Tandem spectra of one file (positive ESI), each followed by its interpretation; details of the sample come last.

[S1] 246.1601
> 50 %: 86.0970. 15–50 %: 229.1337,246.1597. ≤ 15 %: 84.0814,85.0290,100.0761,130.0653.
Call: C14H20N3O+; most likely C14H19N3O as [M+H]+. No structure assigned. Retention time: 358 s.
Ranked candidates for C14H19N3O [M+H]+: NCCCCCNC(=O)c1cc2ccccc2[nH]1: 47% | not listed: 53%
Fragment ions: 84.0814: C5H10N+ | 86.0970: C5H12N+ | 130.0653: C9H8N+ | 229.1337: C14H17N2O+ | 246.1597: C14H20N3O+ precursor

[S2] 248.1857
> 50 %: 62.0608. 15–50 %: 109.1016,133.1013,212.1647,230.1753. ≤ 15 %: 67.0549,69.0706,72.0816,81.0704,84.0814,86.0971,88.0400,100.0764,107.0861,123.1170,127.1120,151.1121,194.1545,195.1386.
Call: The ion is C12H26NO4+. Retention time: 363 s.
Fragment ions: 62.0608: C2H8NO+ | 67.0549: C5H7+ | 69.0706: C5H9+ | 81.0704: C6H9+ | 86.0971: C5H12N+ | 88.0400: C3H6NO2+ | 107.0861: C8H11+ | 109.1016: C8H13+ | 123.1170: C9H15+ | 133.1013: C10H13+ | 151.1121: C10H15O+ | 194.1545: C12H20NO+ | 212.1647: C12H22NO2+ | 230.1753: C12H24NO3+

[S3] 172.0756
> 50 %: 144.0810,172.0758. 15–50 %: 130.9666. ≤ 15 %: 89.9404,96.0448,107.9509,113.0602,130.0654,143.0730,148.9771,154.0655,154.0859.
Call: The ion is C11H10NO+. Retention time: 362 s.
Fragment ions: 96.0448: C5H6NO+ | 144.0810: C10H10N+ | 172.0758: C11H10NO+ precursor

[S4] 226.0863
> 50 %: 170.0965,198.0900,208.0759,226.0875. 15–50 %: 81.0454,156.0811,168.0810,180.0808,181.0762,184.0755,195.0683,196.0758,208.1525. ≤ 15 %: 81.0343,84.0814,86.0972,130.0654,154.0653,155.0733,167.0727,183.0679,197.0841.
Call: The ion is C14H12NO2+. Retention time: 366 s.
Fragment ions: 81.0343: C5H5O+ | 130.0654: C9H8N+ | 154.0653: C11H8N+ | 155.0733: C11H9N+• | 156.0811: C11H10N+ | 168.0810: C12H10N+ | 170.0965: C12H12N+ | 180.0808: C13H10N+ | 183.0679: C12H9NO+• | 195.0683: C13H9NO+• | 196.0758: C13H10NO+ | 208.0759: C14H10NO+ | 226.0875: C14H12NO2+ precursor

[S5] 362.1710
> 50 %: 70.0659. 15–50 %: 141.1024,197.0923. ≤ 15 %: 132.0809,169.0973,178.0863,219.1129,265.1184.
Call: C18H24N3O5+; most likely C18H23N3O5 as [M+H]+. No structure assigned. Class: Carboxylic acids and derivatives. Retention time: 358 s.
Fragment ions: 70.0659: C4H8N+ | 141.1024: C7H13N2O+ | 169.0973: C8H13N2O2+ | 178.0863: C10H12NO2+ | 197.0923: C9H13N2O3+ | 219.1129: C12H15N2O2+

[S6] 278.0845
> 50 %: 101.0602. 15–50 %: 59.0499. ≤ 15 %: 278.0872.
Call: The ion is C14H16NO3S+. Retention time: 353 s.
Fragment ions: 59.0499: C3H7O+ | 101.0602: C5H9O2+ | 278.0872: C14H16NO3S+ precursor

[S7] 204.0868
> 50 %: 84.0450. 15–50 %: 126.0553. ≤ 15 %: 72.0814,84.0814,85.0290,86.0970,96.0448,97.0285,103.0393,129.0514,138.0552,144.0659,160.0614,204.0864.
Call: The ion is C8H14NO5+. Retention time: 362 s.
Fragment ions: 84.0450: C4H6NO+ | 84.0814: C5H10N+ | 85.0290: C4H5O2+ | 86.0970: C5H12N+ | 103.0393: C4H7O3+ | 126.0553: C6H8NO2+ | 138.0552: C7H8NO2+ | 144.0659: C6H10NO3+ | 204.0864: C8H14NO5+ precursor

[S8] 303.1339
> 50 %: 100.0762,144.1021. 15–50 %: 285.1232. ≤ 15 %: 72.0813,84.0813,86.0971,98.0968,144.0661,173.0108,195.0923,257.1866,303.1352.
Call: C16H19N2O4+; most likely C16H18N2O4 as [M+H]+. No structure assigned. Retention time: 357 s.
Fragment ions: 84.0813: C5H10N+ | 86.0971: C5H12N+ | 98.0968: C6H12N+ | 100.0762: C5H10NO+ | 144.1021: C7H14NO2+ | 195.0923: C13H11N2+ | 303.1352: C16H19N2O4+ precursor

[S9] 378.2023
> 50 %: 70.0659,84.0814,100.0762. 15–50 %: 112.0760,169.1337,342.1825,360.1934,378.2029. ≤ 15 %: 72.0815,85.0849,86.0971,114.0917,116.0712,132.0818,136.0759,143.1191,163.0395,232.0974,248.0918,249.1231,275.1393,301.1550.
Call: C19H28N3O5+; most likely C19H27N3O5 as [M+H]+. No structure assigned. Retention time: 366 s.
Fragment ions: 70.0659: C4H8N+ | 72.0815: C4H10N+ | 84.0814: C5H10N+ | 86.0971: C5H12N+ | 100.0762: C5H10NO+ | 112.0760: C6H10NO+ | 114.0917: C6H12NO+ | 116.0712: C5H10NO2+ | 132.0818: C9H10N+ | 136.0759: C8H10NO+ | 143.1191: C7H15N2O+ | 169.1337: C9H17N2O+ | 232.0974: C13H14NO3+ | 275.1393: C15H19N2O3+ | 301.1550: C17H21N2O3+ | 342.1825: C19H24N3O3+ | 360.1934: C19H26N3O4+ | 378.2029: C19H28N3O5+ precursor

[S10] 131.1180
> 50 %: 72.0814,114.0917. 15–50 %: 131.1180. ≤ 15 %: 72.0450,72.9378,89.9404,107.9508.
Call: C6H15N2O+; most likely C6H14N2O as [M+H]+. No structure assigned. Class: Carboximidic acids and derivatives. Retention time: 354 s.
Ranked candidates for C6H14N2O [M+H]+: N-acetylputrescine, CC(=O)NCCCCN: 29% | not listed: 71%
Fragment ions: 72.0450: C3H6NO+ | 72.0814: C4H10N+ | 114.0917: C6H12NO+ | 131.1180: C6H15N2O+ precursor

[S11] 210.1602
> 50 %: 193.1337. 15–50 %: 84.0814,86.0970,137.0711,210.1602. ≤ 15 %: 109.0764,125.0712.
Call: C11H20N3O+; most likely C11H19N3O as [M+H]+. No structure assigned. Retention time: 360 s.
Fragment ions: 84.0814: C5H10N+ | 86.0970: C5H12N+ | 109.0764: C6H9N2+ | 125.0712: C6H9N2O+ | 137.0711: C7H9N2O+ | 193.1337: C11H17N2O+ | 210.1602: C11H20N3O+ precursor

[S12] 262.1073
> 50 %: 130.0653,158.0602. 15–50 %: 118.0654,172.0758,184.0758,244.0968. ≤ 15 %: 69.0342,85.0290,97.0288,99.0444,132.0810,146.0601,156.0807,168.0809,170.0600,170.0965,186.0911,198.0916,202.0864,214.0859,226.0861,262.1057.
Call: The ion is C14H16NO4+. Possibly formed in the source. Retention time: 360 s.
Fragment ions: 69.0342: C4H5O+ | 85.0290: C4H5O2+ | 97.0288: C5H5O2+ | 99.0444: C5H7O2+ | 118.0654: C8H8N+ | 130.0653: C9H8N+ | 132.0810: C9H10N+ | 146.0601: C9H8NO+ | 156.0807: C11H10N+ | 158.0602: C10H8NO+ | 168.0809: C12H10N+ | 170.0600: C11H8NO+ | 170.0965: C12H12N+ | 172.0758: C11H10NO+ | 184.0758: C12H10NO+ | 198.0916: C13H12NO+ | 202.0864: C12H12NO2+ | 262.1057: C14H16NO4+ precursor

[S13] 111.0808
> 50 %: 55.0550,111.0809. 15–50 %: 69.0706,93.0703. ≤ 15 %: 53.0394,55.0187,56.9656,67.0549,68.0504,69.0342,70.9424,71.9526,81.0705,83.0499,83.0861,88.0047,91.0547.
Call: The ion is C7H11O+. Retention time: 361 s.
Ranked candidates for C7H12O2 [M+H-H2O]+: 2-heptenoic acid, CCCCC=CC(=O)O: 13% | 5-propyloxolan-2-one, CCCC1CCC(=O)O1: 6% | not listed: 81%
Fragment ions: 53.0394: C4H5+ | 55.0187: C3H3O+ | 55.0550: C4H7+ | 67.0549: C5H7+ | 69.0342: C4H5O+ | 69.0706: C5H9+ | 81.0705: C6H9+ | 83.0499: C5H7O+ | 83.0861: C6H11+ | 93.0703: C7H9+ | 111.0809: C7H11O+ precursor

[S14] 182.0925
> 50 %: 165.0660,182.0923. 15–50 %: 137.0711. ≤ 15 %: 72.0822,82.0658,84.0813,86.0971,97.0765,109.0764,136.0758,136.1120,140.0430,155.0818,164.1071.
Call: The ion is C8H12N3O2+. Retention time: 362 s.
Fragment ions: 84.0813: C5H10N+ | 86.0971: C5H12N+ | 97.0765: C5H9N2+ | 109.0764: C6H9N2+ | 137.0711: C7H9N2O+ | 165.0660: C8H9N2O2+ | 182.0923: C8H12N3O2+ precursor

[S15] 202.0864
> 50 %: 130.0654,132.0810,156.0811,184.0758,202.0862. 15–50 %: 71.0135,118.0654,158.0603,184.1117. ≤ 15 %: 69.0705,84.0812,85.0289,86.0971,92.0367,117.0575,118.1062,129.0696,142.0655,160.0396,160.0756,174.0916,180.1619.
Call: C12H12NO2+ fits the precursor and fragments; [M+H]+ of C12H11NO2. Structure not assigned. Retention time: 366 s.
Fragment ions: 71.0135: C3H3O2+ | 85.0289: C4H5O2+ | 117.0575: C8H7N+• | 118.0654: C8H8N+ | 130.0654: C9H8N+ | 132.0810: C9H10N+ | 142.0655: C10H8N+ | 156.0811: C11H10N+ | 158.0603: C10H8NO+ | 160.0396: C9H6NO2+ | 160.0756: C10H10NO+ | 174.0916: C11H12NO+ | 184.0758: C12H10NO+ | 202.0862: C12H12NO2+ precursor

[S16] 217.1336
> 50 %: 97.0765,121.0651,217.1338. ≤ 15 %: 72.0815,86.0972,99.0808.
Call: The ion is C13H17N2O+. Retention time: 357 s.
Fragment ions: 72.0815: C4H10N+ | 97.0765: C5H9N2+ | 121.0651: C8H9O+ | 217.1338: C13H17N2O+ precursor

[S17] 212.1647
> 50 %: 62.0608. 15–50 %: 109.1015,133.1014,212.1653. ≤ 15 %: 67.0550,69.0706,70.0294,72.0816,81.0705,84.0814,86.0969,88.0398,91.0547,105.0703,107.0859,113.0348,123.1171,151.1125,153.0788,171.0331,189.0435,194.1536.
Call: The ion is C12H22NO2+. Retention time: 363 s.
Fragment ions: 62.0608: C2H8NO+ | 67.0550: C5H7+ | 69.0706: C5H9+ | 70.0294: C3H4NO+ | 72.0816: C4H10N+ | 81.0705: C6H9+ | 84.0814: C5H10N+ | 86.0969: C5H12N+ | 88.0398: C3H6NO2+ | 91.0547: C7H7+ | 105.0703: C8H9+ | 107.0859: C8H11+ | 109.1015: C8H13+ | 123.1171: C9H15+ | 133.1014: C10H13+ | 151.1125: C10H15O+ | 212.1653: C12H22NO2+ precursor

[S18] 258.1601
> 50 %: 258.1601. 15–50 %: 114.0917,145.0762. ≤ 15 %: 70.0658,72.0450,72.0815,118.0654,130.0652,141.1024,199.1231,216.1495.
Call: The ion is C15H20N3O+. Retention time: 355 s.
Fragment ions: 70.0658: C4H8N+ | 72.0450: C3H6NO+ | 72.0815: C4H10N+ | 114.0917: C6H12NO+ | 118.0654: C8H8N+ | 130.0652: C9H8N+ | 141.1024: C7H13N2O+ | 145.0762: C9H9N2+ | 199.1231: C13H15N2+ | 258.1601: C15H20N3O+ precursor

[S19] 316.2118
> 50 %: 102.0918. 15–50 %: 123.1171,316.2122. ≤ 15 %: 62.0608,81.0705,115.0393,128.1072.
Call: C16H30NO5+; most likely C16H29NO5 as [M+H]+. No structure assigned. Retention time: 353 s.
Ranked candidates for C16H29NO5 [M+H]+: COC(=O)CCC(=O)OCCN1C(C)(C)CC(O)CC1(C)C: 6% | CC1(C)CC(OC(=O)CCCC(=O)O)CC(C)(C)N1CCO (in silico): 3% | COC(=O)CCC(=O)OC1CC(C)(C)N(CCO)C(C)(C)C1 (in silico): 3% | not listed: 88%
Fragment ions: 62.0608: C2H8NO+ | 102.0918: C5H12NO+ | 123.1171: C9H15+ | 316.2122: C16H30NO5+ precursor

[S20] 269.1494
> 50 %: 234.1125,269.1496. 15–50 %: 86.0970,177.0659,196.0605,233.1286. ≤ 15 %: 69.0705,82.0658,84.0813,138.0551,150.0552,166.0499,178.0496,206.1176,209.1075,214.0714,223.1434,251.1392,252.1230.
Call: The ion is C13H21N2O4+. Retention time: 353 s.
Fragment ions: 69.0705: C5H9+ | 86.0970: C5H12N+ | 138.0551: C7H8NO2+ | 150.0552: C8H8NO2+ | 166.0499: C8H8NO3+ | 196.0605: C9H10NO4+ | 206.1176: C12H16NO2+ | 233.1286: C13H17N2O2+ | 234.1125: C13H16NO3+ | 251.1392: C13H19N2O3+ | 269.1496: C13H21N2O4+ precursor

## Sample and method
Organism: Caenorhabditis elegans
Instrument: Q Exactive HF
Run details: genotype: glo-1 null mutant; method: MS2 acquisition: top5; material: spent medium (exo-metabolome)
Dataset: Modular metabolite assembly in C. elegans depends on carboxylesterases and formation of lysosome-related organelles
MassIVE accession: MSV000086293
